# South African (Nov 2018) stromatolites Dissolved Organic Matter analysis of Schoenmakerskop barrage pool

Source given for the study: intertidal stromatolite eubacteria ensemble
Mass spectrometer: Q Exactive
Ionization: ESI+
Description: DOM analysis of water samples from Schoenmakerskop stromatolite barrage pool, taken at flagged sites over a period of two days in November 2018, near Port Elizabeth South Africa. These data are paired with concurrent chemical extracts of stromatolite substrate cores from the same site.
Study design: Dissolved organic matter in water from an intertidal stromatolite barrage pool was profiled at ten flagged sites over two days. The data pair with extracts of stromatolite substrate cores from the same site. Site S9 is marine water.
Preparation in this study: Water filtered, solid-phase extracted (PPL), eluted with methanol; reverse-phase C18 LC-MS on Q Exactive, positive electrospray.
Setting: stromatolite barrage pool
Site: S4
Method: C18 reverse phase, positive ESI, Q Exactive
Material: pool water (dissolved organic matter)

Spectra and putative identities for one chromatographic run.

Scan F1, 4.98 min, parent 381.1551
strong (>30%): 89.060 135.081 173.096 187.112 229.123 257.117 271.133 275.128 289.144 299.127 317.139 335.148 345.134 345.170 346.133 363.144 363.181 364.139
Ion C19H25O8+, likely [M+H]+ of C19H24O8; structure open. Estimated probability 0.99.
Fragment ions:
- 89.060 = C4H9O2+
- 173.096 = C12H13O+
- 187.112 = C13H15O+ loss of C6H10O7
- 229.123 = C15H17O2+ loss of C4H8O6
- 257.117 = C16H17O3+ loss of C3H8O5
- 271.133 = C17H19O3+ loss of C2H6O5
- 275.128 = C16H19O4+ loss of C3H6O4
- 289.144 = C17H21O4+ loss of C2H4O4
- 299.127 = C18H19O4+ loss of CH6O4
- 317.139 = C18H21O5+ loss of CH2O2 + H2O
- 345.134 = C19H21O6+ loss of 2 H2O
- 363.144 = C19H23O7+ loss of H2O

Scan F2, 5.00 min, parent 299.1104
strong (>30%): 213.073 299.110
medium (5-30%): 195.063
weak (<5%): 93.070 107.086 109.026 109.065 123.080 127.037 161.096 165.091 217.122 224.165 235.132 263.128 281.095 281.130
Ion C12H20NaO7+, likely [M+Na]+ of C12H20O7; structure open. Estimated probability 0.99.
Fragment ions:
- 127.037 = C4H8NaO3+ loss of C8H12O4
- 195.063 = C8H12NaO4+ loss of C4H8O3
- 213.073 = C8H14NaO5+ loss of C4H6O2
- 299.110 = C12H20NaO7+ (precursor)
Possible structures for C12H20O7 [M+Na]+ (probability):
- 0.49 3R-[3R-(3R-Hydroxybutyryloxy)-butyryloxy)buteric acid, CC(O)CC(=O)OC(C)CC(=O)OC(C)CC(=O)O
- 0.51 none of these

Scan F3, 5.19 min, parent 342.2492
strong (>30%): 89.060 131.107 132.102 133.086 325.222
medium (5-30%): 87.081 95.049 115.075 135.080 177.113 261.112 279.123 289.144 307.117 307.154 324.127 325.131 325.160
The ion is C15H36NO7+. Class: Organooxygen compounds. Estimated probability 0.99.
Fragment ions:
- 87.081 = C5H11O+
- 89.060 = C4H9O2+
- 95.049 = C6H7O+
- 115.075 = C6H11O2+
- 131.107 = C7H15O2+
- 177.113 = C8H17O4+ loss of C7H19NO3
- 325.222 = C15H33O7+ loss of NH3

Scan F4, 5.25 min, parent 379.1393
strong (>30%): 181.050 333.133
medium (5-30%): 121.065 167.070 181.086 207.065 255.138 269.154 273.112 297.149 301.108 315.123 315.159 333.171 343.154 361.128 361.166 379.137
The ion is C19H23O8+. Estimated probability 0.99.
Fragment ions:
- 121.065 = C8H9O+
- 167.070 = C9H11O3+
- 181.050 = C9H9O4+ loss of C10H14O4
- 181.086 = C10H13O3+ loss of C9H10O5
- 207.065 = C11H11O4+ loss of C8H12O4
- 255.138 = C17H19O2+ loss of C2H4O6
- 273.112 = C16H17O4+ loss of C3H6O4
- 301.108 = C17H17O5+ loss of C2H6O3
- 315.123 = C18H19O5+ loss of CH2O2 + H2O
- 333.133 = C18H21O6+ loss of CH2O2
- 361.128 = C19H21O7+ loss of H2O
- 379.137 = C19H23O8+ (precursor)

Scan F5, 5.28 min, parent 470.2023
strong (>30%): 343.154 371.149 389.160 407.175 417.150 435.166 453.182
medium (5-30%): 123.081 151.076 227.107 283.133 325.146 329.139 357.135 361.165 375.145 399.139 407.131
Ion C22H32NO10+, likely [M+NH4]+ of C22H28O10; structure open. Estimated probability 0.91.
Fragment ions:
- 123.081 = C8H11O+
- 151.076 = C9H11O2+
- 227.107 = C15H15O2+
- 329.139 = C19H21O5+ loss of C3H11NO5
- 343.154 = C20H23O5+ loss of C2H9NO5
- 361.165 = C20H25O6+ loss of C2H7NO4
- 371.149 = C21H23O6+ loss of CH9NO4
- 375.145 = C20H23O7+ loss of C2H9NO3
- 389.160 = C21H25O7+ loss of CH7NO3
- 435.166 = C22H27O9+ loss of H2O + NH3

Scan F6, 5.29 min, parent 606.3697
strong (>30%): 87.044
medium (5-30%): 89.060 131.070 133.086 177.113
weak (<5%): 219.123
Ion C26H56NO14+, likely [M+NH4]+ of C26H52O14; structure open. Class: Carboxylic acids and derivatives. Estimated probability 1.00.
Fragment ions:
- 87.044 = C4H7O2+
- 89.060 = C4H9O2+
- 131.070 = C6H11O3+
- 177.113 = C8H17O4+
Possible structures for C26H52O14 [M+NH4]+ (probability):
- 0.23 CC(=O)OCCOCCOCCOCCOCCOCCOCCOCCOCCOCCOCCOCCO (in silico)
- 0.77 none of these

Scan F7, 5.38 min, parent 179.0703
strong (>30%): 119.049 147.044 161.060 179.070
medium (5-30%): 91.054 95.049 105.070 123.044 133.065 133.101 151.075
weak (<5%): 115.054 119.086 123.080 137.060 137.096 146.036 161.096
[M+H]+, C10H10O3, COc1cc(C=CC=O)ccc1O, Coniferyl aldehyde [level 2]. Compound class: Phenols.
Fragment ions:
- 91.054 = C7H7+ benzyl/tropylium
- 95.049 = C6H7O+ loss of C4H4O2
- 105.070 = C8H9+ loss of C2H2O3
- 115.054 = C9H7+ loss of CH2O2 + H2O
- 119.049 = C8H7O+ loss of C2H4O2
- 123.044 = C7H7O2+ from *c1ccc(O)c(OC)c1
- 133.065 = C9H9O+ loss of CH2O2
- 137.060 = C8H9O2+ loss of C2H2O
- 147.044 = C9H7O2+ coumaroyl acylium
- 161.060 = C10H9O2+ loss of H2O
- 179.070 = C10H11O3+ (precursor)

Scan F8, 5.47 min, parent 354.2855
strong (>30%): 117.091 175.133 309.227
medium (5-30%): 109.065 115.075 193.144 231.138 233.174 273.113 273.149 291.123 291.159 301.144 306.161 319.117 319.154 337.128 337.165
Ion C17H40NO6+, likely [M+NH4]+ of C17H36O6; structure open. Estimated probability 0.91.
Fragment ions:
- 109.065 = C7H9O+
- 115.075 = C6H11O2+
- 117.091 = C6H13O2+
- 175.133 = C9H19O3+ loss of C8H21NO3
- 193.144 = C9H21O4+ loss of C8H19NO2
- 309.227 = C15H33O6+ loss of C2H7N
Possible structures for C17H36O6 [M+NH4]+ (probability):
- 0.10 CCOCC(C)OCC(C)OCC(C)OCC(C)OCC(C)O
- 0.06 CCOC(C)COC(C)COC(C)COC(C)COC(C)CO
- 0.84 none of these

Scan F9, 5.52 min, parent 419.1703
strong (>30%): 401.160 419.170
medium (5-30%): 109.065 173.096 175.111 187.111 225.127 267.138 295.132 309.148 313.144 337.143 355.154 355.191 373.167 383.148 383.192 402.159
The ion is C22H27O8+. Estimated probability 0.93.
Fragment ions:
- 109.065 = C7H9O+
- 173.096 = C12H13O+
- 175.111 = C12H15O+
- 187.111 = C13H15O+
- 225.127 = C16H17O+ loss of C6H10O7
- 267.138 = C18H19O2+ loss of C4H8O6
- 295.132 = C19H19O3+ loss of C3H8O5
- 309.148 = C20H21O3+ loss of C2H6O5
- 313.144 = C19H21O4+ loss of C3H6O4
- 337.143 = C21H21O4+ loss of CH6O4
- 355.154 = C21H23O5+ loss of CH2O2 + H2O
- 401.160 = C22H25O7+ loss of H2O
- 419.170 = C22H27O8+ (precursor)

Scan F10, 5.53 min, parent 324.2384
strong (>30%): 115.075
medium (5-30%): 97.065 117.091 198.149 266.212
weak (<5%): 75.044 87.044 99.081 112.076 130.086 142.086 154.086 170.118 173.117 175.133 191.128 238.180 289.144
Ion C15H34NO6+, likely [M+NH4]+ of C15H30O6; structure open. Estimated probability 0.98.
Fragment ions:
- 97.065 = C6H9O+
- 115.075 = C6H11O2+
- 117.091 = C6H13O2+
- 173.117 = C9H17O3+ loss of C6H17NO3
- 175.133 = C9H19O3+ loss of C6H15NO3

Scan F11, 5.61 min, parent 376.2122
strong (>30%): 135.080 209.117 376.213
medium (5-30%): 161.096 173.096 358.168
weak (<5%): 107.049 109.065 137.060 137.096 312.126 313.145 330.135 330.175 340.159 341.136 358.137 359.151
The ion is C21H30NO5+. Class: Benzene and substituted derivatives. Estimated probability 1.00.
Fragment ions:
- 107.049 = C7H7O+
- 161.096 = C11H13O+
- 173.096 = C12H13O+
- 209.117 = C12H17O3+ loss of C9H13NO2
- 376.213 = C21H30NO5+ (precursor)

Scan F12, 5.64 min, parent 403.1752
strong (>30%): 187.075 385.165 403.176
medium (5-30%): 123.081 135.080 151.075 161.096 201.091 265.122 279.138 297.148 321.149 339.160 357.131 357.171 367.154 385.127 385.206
The ion is C22H27O7+. Estimated probability 1.00.
Fragment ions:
- 123.081 = C8H11O+
- 151.075 = C9H11O2+
- 161.096 = C11H13O+
- 187.075 = C12H11O2+
- 201.091 = C13H13O2+
- 265.122 = C18H17O2+ loss of C4H10O5
- 279.138 = C19H19O2+ loss of C3H8O5
- 297.148 = C19H21O3+ loss of C3H6O4
- 321.149 = C21H21O3+ loss of CH6O4
- 339.160 = C21H23O4+ loss of CH2O2 + H2O
- 367.154 = C22H23O5+ loss of 2 H2O
- 385.165 = C22H25O6+ loss of H2O
- 403.176 = C22H27O7+ (precursor)

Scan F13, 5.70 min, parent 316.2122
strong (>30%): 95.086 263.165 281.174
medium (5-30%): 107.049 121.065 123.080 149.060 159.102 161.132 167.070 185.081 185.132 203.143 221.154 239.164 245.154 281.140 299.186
The ion is C16H30NO5+. Estimated probability 0.99.
Fragment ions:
- 95.086 = C7H11+
- 107.049 = C7H7O+
- 121.065 = C8H9O+ loss of C8H21NO4
- 123.080 = C8H11O+ loss of C8H19NO4
- 149.060 = C9H9O2+ loss of C7H21NO3
- 159.102 = C8H15O3+ loss of C8H15NO2
- 161.132 = C12H17+ loss of C4H13NO5
- 167.070 = C9H11O3+ loss of C7H19NO2
- 185.081 = C9H13O4+ loss of C7H17NO
- 185.132 = C14H17+ loss of C2H13NO5
- 203.143 = C14H19O+ loss of C2H11NO4
- 221.154 = C14H21O2+ loss of C2H9NO3
- 239.164 = C14H23O3+ loss of C2H7NO2
- 245.154 = C16H21O2+ loss of H9NO3
- 263.165 = C16H23O3+ loss of 2 H2O + NH3
- 281.174 = C16H25O4+ loss of H2O + NH3
- 299.186 = C16H27O5+ loss of NH3

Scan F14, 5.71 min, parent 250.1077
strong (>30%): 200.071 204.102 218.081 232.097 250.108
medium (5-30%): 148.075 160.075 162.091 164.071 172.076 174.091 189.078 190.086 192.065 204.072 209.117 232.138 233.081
Ion C13H16NO4+, likely [M+H]+ of C13H15NO4; structure open. Estimated probability 0.70.
Fragment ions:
- 148.075 = C9H10NO+ loss of C4H6O3
- 160.075 = C10H10NO+ loss of C3H6O3
- 162.091 = C10H12NO+ loss of C3H4O3
- 164.071 = C9H10NO2+ loss of C4H6O2
- 172.076 = C11H10NO+ loss of C2H6O3
- 174.091 = C11H12NO+ loss of C2H4O3
- 189.078 = C11H11NO2+•
- 190.086 = C11H12NO2+ loss of C2H4O2
- 192.065 = C10H10NO3+ loss of C3H6O
- 200.071 = C12H10NO2+ loss of CH6O2
- 204.102 = C12H14NO2+ loss of CH2O2
- 218.081 = C12H12NO3+ loss of CH4O
- 232.097 = C13H14NO3+ loss of H2O
- 233.081 = C13H13O4+ loss of NH3
- 250.108 = C13H16NO4+ (precursor)

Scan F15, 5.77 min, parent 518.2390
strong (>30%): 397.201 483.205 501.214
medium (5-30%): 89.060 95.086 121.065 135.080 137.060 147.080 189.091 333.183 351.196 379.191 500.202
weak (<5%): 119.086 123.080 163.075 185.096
Ion C27H36NO9+, likely [M+NH4]+ of C27H32O9; structure open. Estimated probability 0.95.
Fragment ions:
- 89.060 = C4H9O2+
- 95.086 = C7H11+
- 119.086 = C9H11+
- 121.065 = C8H9O+
- 123.080 = C8H11O+
- 137.060 = C8H9O2+
- 147.080 = C10H11O+
- 163.075 = C10H11O2+
- 185.096 = C13H13O+
- 189.091 = C12H13O2+
- 351.196 = C23H27O3+ loss of C4H9NO6
- 379.191 = C24H27O4+ loss of C3H9NO5
- 397.201 = C24H29O5+ loss of C3H7NO4

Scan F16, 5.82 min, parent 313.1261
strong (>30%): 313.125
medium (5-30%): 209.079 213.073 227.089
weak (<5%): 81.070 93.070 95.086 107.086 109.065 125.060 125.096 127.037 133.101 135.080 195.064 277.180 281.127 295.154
Ion C13H22NaO7+, likely [M+Na]+ of C13H22O7; structure open. Estimated probability 0.97.
Fragment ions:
- 81.070 = C6H9+
- 93.070 = C7H9+
- 95.086 = C7H11+
- 107.086 = C8H11+
- 109.065 = C7H9O+
- 125.060 = C7H9O2+ loss of C6H13NaO5
- 125.096 = C8H13O+ loss of C5H9NaO6
- 127.037 = C4H8NaO3+ loss of C9H14O4
- 195.064 = C10H11O4+ loss of C3H11NaO3
- 209.079 = C9H14NaO4+ loss of C4H8O3
- 213.073 = C8H14NaO5+ loss of C5H8O2
- 227.089 = C9H16NaO5+ loss of C4H6O2
- 313.125 = C13H22NaO7+ (precursor)

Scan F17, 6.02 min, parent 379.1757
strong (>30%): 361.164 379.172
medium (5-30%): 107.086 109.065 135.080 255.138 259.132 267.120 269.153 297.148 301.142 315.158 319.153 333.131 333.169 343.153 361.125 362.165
Unknown.

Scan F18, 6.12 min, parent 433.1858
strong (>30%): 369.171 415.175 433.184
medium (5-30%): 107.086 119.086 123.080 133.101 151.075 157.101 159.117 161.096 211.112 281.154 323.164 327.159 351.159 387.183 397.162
The ion is C23H29O8+. Estimated probability 1.00.
Fragment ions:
- 107.086 = C8H11+
- 119.086 = C9H11+
- 123.080 = C8H11O+
- 151.075 = C9H11O2+
- 157.101 = C12H13+
- 159.117 = C12H15+
- 161.096 = C11H13O+
- 211.112 = C15H15O+
- 281.154 = C19H21O2+ loss of C4H8O6
- 323.164 = C21H23O3+ loss of C2H6O5
- 327.159 = C20H23O4+ loss of C3H6O4
- 351.159 = C22H23O4+ loss of CH6O4
- 415.175 = C23H27O7+ loss of H2O
- 433.184 = C23H29O8+ (precursor)

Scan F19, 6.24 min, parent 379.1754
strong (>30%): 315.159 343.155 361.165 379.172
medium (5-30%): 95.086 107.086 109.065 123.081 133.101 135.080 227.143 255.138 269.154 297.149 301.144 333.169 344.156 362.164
No annotation.

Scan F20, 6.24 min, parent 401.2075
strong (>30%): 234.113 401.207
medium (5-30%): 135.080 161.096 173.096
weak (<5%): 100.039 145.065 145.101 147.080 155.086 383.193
Ion C22H29N2O5+, likely [M+H]+ of C22H28N2O5; structure open. Estimated probability 0.88.
Fragment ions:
- 100.039 = C4H6NO2+
- 147.080 = C10H11O+
- 161.096 = C11H13O+
- 173.096 = C12H13O+
- 234.113 = C13H16NO3+ loss of C9H13NO2
- 401.207 = C22H29N2O5+ (precursor)
Possible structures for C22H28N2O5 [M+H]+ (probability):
- 0.20 CC(Cc1ccc(OCC2CNC(=O)O2)cc1)NCC(O)COc1ccccc1 (in silico)
- 0.80 none of these

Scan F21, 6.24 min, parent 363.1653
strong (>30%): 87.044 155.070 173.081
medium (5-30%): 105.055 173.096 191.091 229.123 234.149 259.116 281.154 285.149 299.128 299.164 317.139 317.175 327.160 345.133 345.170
Ion C16H27O9+, likely [M+H]+ of C16H26O9; structure open. Class: Carboxylic acids and derivatives. Estimated probability 0.96.
Fragment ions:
- 87.044 = C4H7O2+
- 105.055 = C4H9O3+
- 155.070 = C8H11O3+
- 173.081 = C8H13O4+ loss of C8H14O5
- 173.096 = C12H13O+ loss of C4H14O8
- 191.091 = C8H15O5+ loss of C8H12O4
- 229.123 = C15H17O2+ loss of CH10O7
Possible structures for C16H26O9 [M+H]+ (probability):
- 0.50 CC(O)CC(=O)OC(C)CC(=O)OC(C)CC(=O)OC(C)CC(=O)O
- 0.50 none of these

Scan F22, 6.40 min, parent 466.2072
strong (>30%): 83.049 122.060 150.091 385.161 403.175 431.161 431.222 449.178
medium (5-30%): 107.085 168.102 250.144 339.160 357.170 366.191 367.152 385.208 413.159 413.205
The ion is C23H32NO9+. Estimated probability 0.96.
Fragment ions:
- 83.049 = C5H7O+
- 107.085 = C8H11+
- 122.060 = C7H8NO+
- 150.091 = C9H12NO+
- 168.102 = C9H14NO2+
- 250.144 = C14H20NO3+
- 339.160 = C21H23O4+ loss of C2H9NO5
- 357.170 = C21H25O5+ loss of C2H7NO4
- 366.191 = C19H28NO6+ loss of C4H4O3
- 403.175 = C22H27O7+ loss of CH5NO2
- 413.159 = C23H25O7+ loss of 2 H2O + NH3
- 413.205 = C20H31NO8+•

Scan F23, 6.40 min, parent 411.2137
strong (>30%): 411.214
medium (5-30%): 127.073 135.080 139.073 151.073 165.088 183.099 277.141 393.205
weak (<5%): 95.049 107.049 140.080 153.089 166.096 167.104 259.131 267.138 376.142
Ion C21H27N6O3+, likely [M+H]+ of C21H26N6O3; structure open. Class: Benzene and substituted derivatives. Estimated probability 0.91.
Fragment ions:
- 107.049 = C7H7O+
- 165.088 = C6H9N6+
- 167.104 = C6H11N6+
- 183.099 = C6H11N6O+
- 277.141 = C12H17N6O2+ loss of C9H10O
- 411.214 = C21H27N6O3+ (precursor)
Possible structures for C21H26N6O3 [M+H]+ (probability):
- 0.21 CC(C)(c1ccc(O)cc1)c1ccc(OCC(O)CNc2nc(N)nc(N)n2)cc1 (in silico)
- 0.79 none of these

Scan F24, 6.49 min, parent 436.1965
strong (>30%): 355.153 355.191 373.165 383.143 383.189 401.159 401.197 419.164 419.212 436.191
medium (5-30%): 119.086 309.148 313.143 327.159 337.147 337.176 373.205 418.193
The ion is C22H30NO8+. This ion alone may not settle the call. Estimated probability 0.96.
Fragment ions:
- 119.086 = C9H11+
- 309.148 = C20H21O3+ loss of C2H9NO5
- 313.143 = C19H21O4+ loss of C3H9NO4
- 327.159 = C20H23O4+ loss of C2H7NO4
- 355.153 = C21H23O5+ loss of CH7NO3
- 373.165 = C21H25O6+ loss of CH5NO2
- 401.159 = C22H25O7+ loss of H2O + NH3

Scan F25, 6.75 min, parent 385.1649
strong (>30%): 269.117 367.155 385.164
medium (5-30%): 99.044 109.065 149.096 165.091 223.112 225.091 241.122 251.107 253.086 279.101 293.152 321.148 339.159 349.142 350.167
The ion is C22H25O6+. Estimated probability 0.98.
Fragment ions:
- 99.044 = C5H7O2+
- 109.065 = C7H9O+
- 149.096 = C10H13O+
- 165.091 = C10H13O2+
- 223.112 = C16H15O+ loss of C6H10O5
- 225.091 = C15H13O2+ loss of C7H12O4
- 241.122 = C16H17O2+ loss of C6H8O4
- 251.107 = C17H15O2+ loss of C5H10O4
- 253.086 = C16H13O3+ loss of C6H12O3
- 269.117 = C17H17O3+ loss of C5H8O3
- 279.101 = C18H15O3+ loss of C4H10O3
- 321.148 = C21H21O3+ loss of CH2O2 + H2O
- 339.159 = C21H23O4+ loss of CH2O2
- 367.155 = C22H23O5+ loss of H2O
- 385.164 = C22H25O6+ (precursor)

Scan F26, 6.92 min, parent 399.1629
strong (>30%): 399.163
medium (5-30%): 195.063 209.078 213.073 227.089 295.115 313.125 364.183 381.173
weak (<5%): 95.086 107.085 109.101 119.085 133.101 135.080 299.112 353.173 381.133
Ion C17H28NaO9+, likely [M+Na]+ of C17H28O9; structure open. Class: Carboxylic acids and derivatives. Estimated probability 0.96.
Fragment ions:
- 95.086 = C7H11+
- 107.085 = C8H11+
- 109.101 = C8H13+
- 119.085 = C9H11+
- 195.063 = C8H12NaO4+
- 209.078 = C9H14NaO4+ loss of C8H14O5
- 213.073 = C8H14NaO5+ loss of C9H14O4
- 227.089 = C9H16NaO5+ loss of C8H12O4
- 295.115 = C13H20NaO6+ loss of C4H8O3
- 299.112 = C14H19O7+ loss of C3H9NaO2
- 313.125 = C13H22NaO7+ loss of C4H6O2
- 399.163 = C17H28NaO9+ (precursor)
Possible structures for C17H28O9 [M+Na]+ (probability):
- 0.10 COC(=O)CC(C)OC(=O)CC(C)OC(=O)CC(C)OC(=O)CC(C)O (in silico)
- 0.90 none of these

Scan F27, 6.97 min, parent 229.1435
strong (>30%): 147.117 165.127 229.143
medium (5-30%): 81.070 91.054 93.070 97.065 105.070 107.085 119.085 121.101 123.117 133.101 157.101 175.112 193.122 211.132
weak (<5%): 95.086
C12H20O4, [M+H]+: FA 12:2;O2 or an isomer (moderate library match). Belongs to fatty acid.
Fragment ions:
- 81.070 = C6H9+ loss of C6H12O4
- 91.054 = C7H7+ loss of C5H14O4
- 93.070 = C7H9+ loss of C5H12O4
- 95.086 = C7H11+ loss of C5H10O4
- 97.065 = C6H9O+ loss of C6H12O3
- 105.070 = C8H9+ loss of C4H12O4
- 107.085 = C8H11+ loss of C4H10O4
- 119.085 = C9H11+ loss of C3H10O4
- 123.117 = C9H15+ loss of C3H6O4
- 147.117 = C11H15+ loss of CH6O4
- 157.101 = C12H13+ loss of H8O4
- 165.127 = C11H17O+ loss of CH2O2 + H2O
- 175.112 = C12H15O+ loss of 3 H2O
- 193.122 = C12H17O2+ loss of 2 H2O
- 229.143 = C12H21O4+ (precursor)

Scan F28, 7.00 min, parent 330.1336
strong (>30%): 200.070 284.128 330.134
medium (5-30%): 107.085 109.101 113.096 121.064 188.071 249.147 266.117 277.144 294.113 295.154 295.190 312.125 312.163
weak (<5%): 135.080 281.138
The ion is C18H20NO5+. Estimated probability 0.99.
Fragment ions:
- 107.085 = C8H11+
- 109.101 = C8H13+
- 113.096 = C7H13O+
- 121.064 = C8H9O+
- 188.071 = C11H10NO2+ loss of C7H10O3
- 200.070 = C12H10NO2+ loss of C6H10O3
- 266.117 = C17H16NO2+ loss of CH2O2 + H2O
- 284.128 = C17H18NO3+ loss of CH2O2
- 294.113 = C18H16NO3+ loss of 2 H2O
- 330.134 = C18H20NO5+ (precursor)

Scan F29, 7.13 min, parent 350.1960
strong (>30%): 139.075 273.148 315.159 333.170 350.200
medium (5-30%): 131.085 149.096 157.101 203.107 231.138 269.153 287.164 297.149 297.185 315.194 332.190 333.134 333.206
Ion C19H28NO5+, likely [M+NH4]+ of C19H24O5; structure open. Estimated probability 0.98.
Fragment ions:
- 131.085 = C10H11+
- 139.075 = C8H11O2+
- 149.096 = C10H13O+
- 157.101 = C12H13+ loss of C7H15NO5
- 203.107 = C13H15O2+ loss of C6H13NO3
- 231.138 = C15H19O2+ loss of C4H9NO3
- 269.153 = C18H21O2+ loss of CH7NO3
- 273.148 = C17H21O3+ loss of C2H7NO2
- 287.164 = C18H23O3+ loss of CH5NO2
- 297.149 = C19H21O3+ loss of 2 H2O + NH3
- 315.159 = C19H23O4+ loss of H2O + NH3
- 333.170 = C19H25O5+ loss of NH3
- 350.200 = C19H28NO5+ (precursor)
